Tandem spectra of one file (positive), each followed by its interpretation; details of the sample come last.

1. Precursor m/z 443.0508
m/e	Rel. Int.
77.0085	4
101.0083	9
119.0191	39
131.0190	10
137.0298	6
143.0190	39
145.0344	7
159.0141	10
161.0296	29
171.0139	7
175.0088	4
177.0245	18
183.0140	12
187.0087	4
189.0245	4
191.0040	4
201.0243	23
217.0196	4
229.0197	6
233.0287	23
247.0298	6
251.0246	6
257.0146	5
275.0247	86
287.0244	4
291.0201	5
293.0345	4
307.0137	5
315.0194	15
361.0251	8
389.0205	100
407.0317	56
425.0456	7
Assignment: Unknown. tR 185 s.

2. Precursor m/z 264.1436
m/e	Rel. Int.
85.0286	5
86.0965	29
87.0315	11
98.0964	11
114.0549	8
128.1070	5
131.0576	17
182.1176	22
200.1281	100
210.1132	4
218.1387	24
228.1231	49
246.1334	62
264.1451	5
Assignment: Level 3: related to the [M+H]+ ion of a known compound, CC(C)(C)C(N)C(=O)OCC(=O)C(O)C(O)C(O)CO, with -CH2O (-30.0106 Da). Ion C11H22NO6+, neutral C11H21NO6. The link is tentative. tR 150 s.
Annotated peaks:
  264.1451 = C11H22NO6+ (precursor)
  246.1334 = C11H20NO5+ loss of H2O
  228.1231 = C11H18NO4+ loss of 2 H2O
  218.1387 = C10H20NO4+ loss of CH2O2
  210.1132 = C11H16NO3+ loss of 3 H2O
  200.1281 = C10H18NO3+ loss of CH2O2 + H2O
  182.1176 = C10H16NO2+ loss of CH6O4
  128.1070 = C7H14NO+
  98.0964 = C6H12N+
  86.0965 = C5H12N+
  85.0286 = C4H5O2+

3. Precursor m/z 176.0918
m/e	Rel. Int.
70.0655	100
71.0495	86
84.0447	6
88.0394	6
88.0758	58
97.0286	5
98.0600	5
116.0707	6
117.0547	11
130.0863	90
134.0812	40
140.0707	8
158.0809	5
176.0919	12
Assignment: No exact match. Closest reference: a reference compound, CC(=O)NC(C(=O)O)C(C)O ([M+H]+ 162.0761), shifted by +14.0157 (+CH2). Likely C7H13NO4, observed as [M+H]+. The link is tentative. tR 206 s.
Annotated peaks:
  176.0919 = C7H14NO4+ (precursor)
  158.0809 = C7H12NO3+ loss of H2O
  140.0707 = C7H10NO2+ loss of 2 H2O
  134.0812 = C5H12NO3+ loss of C2H2O
  130.0863 = C6H12NO2+ loss of CH2O2
  116.0707 = C5H10NO2+ loss of C2H4O2
  98.0600 = C5H8NO+ loss of C2H6O3
  88.0758 = C4H10NO+ loss of C3H4O3
  84.0447 = C4H6NO+ loss of C3H8O3
  71.0495 = C4H7O+
  70.0655 = C4H8N+

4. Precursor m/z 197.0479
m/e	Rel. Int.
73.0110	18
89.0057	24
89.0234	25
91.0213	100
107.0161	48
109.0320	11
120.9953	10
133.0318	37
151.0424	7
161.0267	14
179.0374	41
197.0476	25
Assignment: C6H13O5S+; most likely C6H12O5S as [M+H]+. No structure assigned. tR 180 s.
Annotated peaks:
  197.0476 = C6H13O5S+ (precursor)
  179.0374 = C6H11O4S+ loss of H2O
  161.0267 = C6H9O3S+ loss of 2 H2O
  151.0424 = C5H11O3S+ loss of CH2O2
  133.0318 = C5H9O2S+ loss of CH2O2 + H2O
  120.9953 = C3H5O3S+ loss of C3H8O2
  109.0320 = C3H9O2S+ loss of C3H4O3
  107.0161 = C3H7O2S+ loss of C3H6O3
  91.0213 = C3H7OS+
  89.0234 = C3H5O3+
  89.0057 = C3H5OS+
  73.0110 = C3H5S+
Possible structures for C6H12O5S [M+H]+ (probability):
  0.17 O=C(O)C(O)CSCC(O)CO (in silico)
  0.83 something else

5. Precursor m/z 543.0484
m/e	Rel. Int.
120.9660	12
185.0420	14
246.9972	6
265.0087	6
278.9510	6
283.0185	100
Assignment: Composition C12H26NaO18P2+; not identified further. tR 261 s.
Annotated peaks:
  283.0185 = C6H13NaO9P+
  265.0087 = C6H11NaO8P+
  185.0420 = C6H10NaO5+

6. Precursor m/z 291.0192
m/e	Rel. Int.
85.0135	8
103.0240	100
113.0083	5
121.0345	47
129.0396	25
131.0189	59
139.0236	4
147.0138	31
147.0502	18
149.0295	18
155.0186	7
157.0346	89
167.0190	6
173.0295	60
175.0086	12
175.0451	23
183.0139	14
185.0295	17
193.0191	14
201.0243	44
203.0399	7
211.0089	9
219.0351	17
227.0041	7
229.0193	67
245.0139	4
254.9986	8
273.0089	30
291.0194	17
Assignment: No annotation. tR 147 s.

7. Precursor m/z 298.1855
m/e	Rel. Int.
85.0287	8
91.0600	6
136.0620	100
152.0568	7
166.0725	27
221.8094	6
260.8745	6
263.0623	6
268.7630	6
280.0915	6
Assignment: No annotation. tR 187 s.

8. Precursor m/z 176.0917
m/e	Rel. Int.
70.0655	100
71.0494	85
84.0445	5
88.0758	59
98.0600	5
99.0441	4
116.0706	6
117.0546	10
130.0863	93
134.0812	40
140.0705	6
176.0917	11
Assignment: Level 3: related to the [M+H]+ ion of a known compound, CC(=O)NC(C(=O)O)C(C)O, with +CH2 (+14.0157 Da). Formula C7H13NO4, [M+H]+. Treat the relationship as a lead only. tR 186 s.
Annotated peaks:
  176.0917 = C7H14NO4+ (precursor)
  140.0705 = C7H10NO2+ loss of 2 H2O
  134.0812 = C5H12NO3+ loss of C2H2O
  130.0863 = C6H12NO2+ loss of CH2O2
  116.0706 = C5H10NO2+ loss of C2H4O2
  98.0600 = C5H8NO+ loss of C2H6O3
  88.0758 = C4H10NO+ loss of C3H4O3
  84.0445 = C4H6NO+ loss of C3H8O3
  71.0494 = C4H7O+
  70.0655 = C4H8N+

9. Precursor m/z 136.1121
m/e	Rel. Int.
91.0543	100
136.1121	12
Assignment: Composition C9H14N+; not identified further. Class: Benzene and substituted derivatives. tR 195 s.
Annotated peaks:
  136.1121 = C9H14N+ (precursor)
  91.0543 = C7H7+ loss of C2H7N

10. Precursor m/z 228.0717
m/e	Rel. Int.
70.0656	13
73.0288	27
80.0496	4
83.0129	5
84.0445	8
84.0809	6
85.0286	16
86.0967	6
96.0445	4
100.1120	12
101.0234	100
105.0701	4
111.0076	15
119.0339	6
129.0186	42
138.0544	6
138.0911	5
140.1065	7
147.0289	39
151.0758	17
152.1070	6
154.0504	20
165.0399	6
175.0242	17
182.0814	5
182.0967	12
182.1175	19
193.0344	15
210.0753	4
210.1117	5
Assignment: C6H14NO8+; most likely C6H10O8 as [M+NH4]+. No structure assigned. tR 185 s.
Annotated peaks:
  193.0344 = C6H9O7+ loss of H2O + NH3
  175.0242 = C6H7O6+ loss of 2 H2O + NH3
  165.0399 = C5H9O6+ loss of CH5NO2
  147.0289 = C5H7O5+ loss of CH7NO3
  129.0186 = C5H5O4+ loss of CH9NO4
  119.0339 = C4H7O4+
  111.0076 = C5H3O3+
  101.0234 = C4H5O3+
  85.0286 = C4H5O2+
  83.0129 = C4H3O2+
  73.0288 = C3H5O2+
Possible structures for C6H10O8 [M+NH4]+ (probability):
  0.39 5-formyloxy-2,3,4,5-tetrahydroxypentanoic acid, O=COC(O)C(O)C(O)C(O)C(=O)O
  0.08 Mucic acid, O=C(O)C(O)C(O)C(O)C(O)C(=O)O
  0.06 3,4,5,5,6-pentahydroxyoxane-2-carboxylic acid, O=C(O)C1OC(O)C(O)(O)C(O)C1O
  0.03 3,3,4,5,6-pentahydroxyoxane-2-carboxylic acid, O=C(O)C1OC(O)C(O)C(O)C1(O)O
  0.44 something else

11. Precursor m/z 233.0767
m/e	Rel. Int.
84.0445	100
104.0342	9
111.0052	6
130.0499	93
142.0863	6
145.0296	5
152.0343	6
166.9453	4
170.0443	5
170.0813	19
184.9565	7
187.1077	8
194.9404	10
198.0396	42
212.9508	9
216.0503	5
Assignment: C8H13N2O6+; most likely C8H12N2O6 as [M+H]+. No structure assigned. Class: Carboxylic acids and derivatives. tR 285 s.
Annotated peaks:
  216.0503 = C8H10NO6+ loss of NH3
  198.0396 = C8H8NO5+ loss of H2O + NH3
  170.0443 = C7H8NO4+ loss of CH5NO2
  152.0343 = C7H6NO3+ loss of CH7NO3
  142.0863 = C7H12NO2+ loss of CHNO4
  130.0499 = C5H8NO3+
  104.0342 = C3H6NO3+
  84.0445 = C4H6NO+
Possible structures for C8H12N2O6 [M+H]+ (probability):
  0.19 5-amino-2-[(2-carboxyacetyl)amino]-5-oxopentanoic acid, NC(=O)CCC(NC(=O)CC(=O)O)C(=O)O (in silico)
  0.81 something else

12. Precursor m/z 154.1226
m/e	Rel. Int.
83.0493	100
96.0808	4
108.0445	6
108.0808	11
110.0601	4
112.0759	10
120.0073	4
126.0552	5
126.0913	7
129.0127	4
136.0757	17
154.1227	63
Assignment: Composition C9H16NO+; not identified further. tR 214 s.
Annotated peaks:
  154.1227 = C9H16NO+ (precursor)
  126.0913 = C7H12NO+ loss of C2H4
  112.0759 = C6H10NO+ loss of C3H6
  110.0601 = C6H8NO+ loss of C3H8
  108.0808 = C7H10N+ loss of C2H6O
  96.0808 = C6H10N+ loss of C3H6O
  83.0493 = C5H7O+ loss of C4H9N

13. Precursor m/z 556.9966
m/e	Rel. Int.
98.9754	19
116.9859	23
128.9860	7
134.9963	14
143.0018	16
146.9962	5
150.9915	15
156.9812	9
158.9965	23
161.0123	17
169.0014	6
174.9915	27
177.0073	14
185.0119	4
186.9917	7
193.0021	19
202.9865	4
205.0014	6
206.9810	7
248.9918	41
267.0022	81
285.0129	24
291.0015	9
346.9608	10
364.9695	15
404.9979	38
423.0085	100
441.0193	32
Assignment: Unassigned. tR 187 s.

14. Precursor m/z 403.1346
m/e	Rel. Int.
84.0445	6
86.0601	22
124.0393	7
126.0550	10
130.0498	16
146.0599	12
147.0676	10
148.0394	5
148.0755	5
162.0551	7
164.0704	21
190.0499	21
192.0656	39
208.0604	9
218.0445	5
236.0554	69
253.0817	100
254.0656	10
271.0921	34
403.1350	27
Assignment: C16H23N2O10+; most likely C16H22N2O10 as [M+H]+. No structure assigned. Class: Carboxylic acids and derivatives. tR 133 s.
Annotated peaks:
  403.1350 = C16H23N2O10+ (precursor)
  271.0921 = C11H15N2O6+
  254.0656 = C11H12NO6+
  253.0817 = C11H13N2O5+
  236.0554 = C11H10NO5+
  218.0445 = C11H8NO4+
  208.0604 = C10H10NO4+
  192.0656 = C10H10NO3+
  190.0499 = C10H8NO3+
  164.0704 = C9H10NO2+
  162.0551 = C9H8NO2+
  148.0755 = C9H10NO+
  148.0394 = C8H6NO2+
  146.0599 = C9H8NO+
  130.0498 = C5H8NO3+
  126.0550 = C6H8NO2+
  124.0393 = C6H6NO2+
  86.0601 = C4H8NO+
  84.0445 = C4H6NO+
Possible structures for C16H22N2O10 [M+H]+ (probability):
  0.21 NC(=O)CCC(NC(=O)c1ccc(COC2OCC(O)C(O)C2O)o1)C(=O)O (in silico)
  0.79 something else

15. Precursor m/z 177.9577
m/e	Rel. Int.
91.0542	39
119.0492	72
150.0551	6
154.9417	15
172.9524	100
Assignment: No annotation. tR 249 s.

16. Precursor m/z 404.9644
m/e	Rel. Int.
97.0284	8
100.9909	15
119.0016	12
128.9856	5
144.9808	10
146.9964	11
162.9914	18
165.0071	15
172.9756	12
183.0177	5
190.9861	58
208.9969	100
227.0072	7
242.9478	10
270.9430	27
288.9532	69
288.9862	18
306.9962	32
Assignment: Not annotated. tR 147 s.

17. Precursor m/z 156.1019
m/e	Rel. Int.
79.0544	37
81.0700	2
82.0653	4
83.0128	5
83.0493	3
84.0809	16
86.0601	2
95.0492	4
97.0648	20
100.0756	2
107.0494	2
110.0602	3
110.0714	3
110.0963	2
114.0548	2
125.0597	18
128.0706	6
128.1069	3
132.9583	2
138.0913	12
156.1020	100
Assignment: Composition C8H14NO2+; not identified further. tR 133 s.
Annotated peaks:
  156.1020 = C8H14NO2+ (precursor)
  138.0913 = C8H12NO+ loss of H2O
  128.1069 = C7H14NO+ loss of CO
  128.0706 = C6H10NO2+ loss of C2H4
  125.0597 = C7H9O2+ loss of CH5N
  114.0548 = C5H8NO2+ loss of C3H6
  110.0963 = C7H12N+ loss of CH2O2
  110.0602 = C6H8NO+ loss of C2H6O
  107.0494 = C7H7O+ loss of CH7NO
  100.0756 = C5H10NO+ loss of C3H4O
  97.0648 = C6H9O+ loss of C2H5NO
  95.0492 = C6H7O+ loss of C2H7NO
  86.0601 = C4H8NO+ loss of C4H6O
  84.0809 = C5H10N+ loss of C3H4O2
  83.0493 = C5H7O+ loss of C3H7NO
  83.0128 = C4H3O2+ loss of C4H11N
  82.0653 = C5H8N+ loss of C3H6O2
  81.0700 = C6H9+ loss of C2H5NO2
  79.0544 = C6H7+ loss of C2H7NO2

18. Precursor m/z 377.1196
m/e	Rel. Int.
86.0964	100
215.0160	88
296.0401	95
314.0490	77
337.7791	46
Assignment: Not annotated. tR 275 s.

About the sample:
Species: Solanum lycopersicum
Instrument: Q Exactive
Study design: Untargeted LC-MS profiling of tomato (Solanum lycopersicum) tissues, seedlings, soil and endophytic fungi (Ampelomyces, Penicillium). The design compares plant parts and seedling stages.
Extract: methanol-water (1:1)
Method: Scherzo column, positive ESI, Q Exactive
Material: Seedling
Time: 48h
Data set: Tomato Endophyte Positive Mode
Keywords: Tomato, Endophyte
MassIVE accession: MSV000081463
